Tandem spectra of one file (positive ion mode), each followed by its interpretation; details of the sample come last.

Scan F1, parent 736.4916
120.966 ... 6; 121.102 ... 6 <C9H13+>; 135.116 ... 4; 164.009 ... 13; 261.222 ... 7 <C18H29O+>; 306.282 ... 9 <C20H36NO+>; 335.256 ... 6; 575.504 ... 8 <C37H67O4+>; 576.506 ... 6; 595.473 ... 100; 596.475 ... 37; 597.484 ... 22; 598.487 ... 6; 695.469 ... 10 <C39H68O8P+>
Assignment: Level 3: PE 36:6 | C41H70NO8P | [M+H]+. Observed at 585 s.

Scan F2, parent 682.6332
245.227 ... 13 <C18H29+>; 250.249 ... 5; 262.254 ... 60 <C18H32N+>; 263.242 ... 17; 268.264 ... 5 <C17H34NO+>; 280.264 ... 72 <C18H34NO+>; 281.269 ... 13; 298.275 ... 41 <C18H36NO2+>; 299.281 ... 10; 316.287 ... 5 <C18H38NO3+>; 384.385 ... 10 <C24H50NO2+>; 628.607 ... 6 <C42H78NO2+>; 629.604 ... 5; 646.616 ... 28 <C42H80NO3+>; 647.618 ... 13; 664.625 ... 100 <C42H82NO4+>; 665.627 ... 59; 666.633 ... 10; 682.636 ... 16 <C42H84NO5+ (precursor)>
Assignment: Ion C42H84NO5+, likely [M+H]+ of C42H83NO5; structure open. Class: Sphingolipids. Observed at 600 s.

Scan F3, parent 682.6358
245.228 ... 8 <C18H29+>; 250.253 ... 7 <C17H32N+>; 262.254 ... 53 <C18H32N+>; 263.244 ... 15; 268.267 ... 7; 280.265 ... 63 <C18H34NO+>; 281.266 ... 9; 298.274 ... 39 <C18H36NO2+>; 299.277 ... 9; 316.285 ... 8 <C18H38NO3+>; 366.373 ... 4 <C24H48NO+>; 384.384 ... 9 <C24H50NO2+>; 628.603 ... 6 <C42H78NO2+>; 646.618 ... 21 <C42H80NO3+>; 647.618 ... 12; 664.623 ... 100 <C42H82NO4+>; 665.629 ... 48; 666.631 ... 10; 682.638 ... 16 <C42H84NO5+ (precursor)>
Assignment: Ion C42H84NO5+, likely [M+H]+ of C42H83NO5; structure open. Class: Sphingolipids. Observed at 603 s.

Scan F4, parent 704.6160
109.103 ... 3; 203.056 ... 4; 265.250 ... 3 <C16H34NaO+>; 339.285 ... 3; 384.322 ... 4; 549.505 ... 3 <C39H65O+>; 575.502 ... 3 <C35H68NaO4+>; 603.540 ... 12 <C39H71O4+>; 604.539 ... 8; 606.551 ... 3 <C38H72NO4+>; 704.618 ... 100 <C42H83NNaO5+ (precursor)>
Assignment: [M+Na]+ of Cer 42:1;O4, C42H83NO5. Another ion of the same compound would help confirm this. Observed at 604 s.

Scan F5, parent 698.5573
250.255 ... 6 <C17H32N+>; 262.254 ... 100 <C18H32N+>; 263.257 ... 21; 280.265 ... 15 <C18H34NO+>; 500.483 ... 7 <C34H62NO+>; 518.493 ... 20 <C34H64NO2+>; 519.498 ... 8; 599.504 ... 7 <C39H67O4+>; 680.546 ... 8 <C40H74NO7+>
Assignment: Ion C40H76NO8+, likely [M+H]+ of C40H75NO8; structure open. Class: Sphingolipids. Observed at 605 s.

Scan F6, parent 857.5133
283.019 ... 100 <C6H13NaO9P+>; 284.024 ... 8; 575.504 ... 18; 576.507 ... 13; 597.485 ... 4; 720.540 ... 5; 857.515 ... 29 <C43H79NaO13P+ (precursor)>
Assignment: Ion C43H79NaO13P+, likely [M+Na]+ of C43H79O13P; structure open. Class: Glycerophospholipids. Observed at 605 s.

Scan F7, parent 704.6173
148.996 ... 4; 262.253 ... 4; 339.286 ... 4; 384.333 ... 3; 549.487 ... 4 <C33H66NaO4+>; 603.537 ... 12; 604.546 ... 7; 605.550 ... 6; 704.617 ... 100 <C42H83NNaO5+ (precursor)>
Assignment: [M+Na]+ of Cer 42:1;O4, C42H83NO5. Another ion of the same compound would help confirm this. Observed at 607 s.

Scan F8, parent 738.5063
121.101 ... 5 <C9H13+>; 164.009 ... 7; 261.220 ... 5; 304.266 ... 10 <C20H34NO+>; 306.280 ... 14 <C20H36NO+>; 307.283 ... 7; 335.259 ... 7 <C21H35O3+>; 337.279 ... 5; 575.508 ... 5 <C37H67O4+>; 595.477 ... 5 <C39H63O4+>; 597.489 ... 100; 598.494 ... 54; 599.494 ... 14; 601.519 ... 14 <C39H69O4+>; 738.507 ... 9 <C41H73NO8P+ (precursor)>
Assignment: phosphatidylethanolamine; PE 36:5; C41H72NO8P; [M+H]+. Only the total of carbons and double bonds is known. Observed at 614 s.

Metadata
Source given for the study: food metagenome
MS platform: maXis
Preparation in this study: Food samples extracted following Global FoodOmics protocol; analysed by untargeted LC-MS/MS on a maXis qTOF instrument; injection volume and dilution vary.
Method: dilution 1x
Material: Raspberries
Project: GFOP - subsets - Qemistree
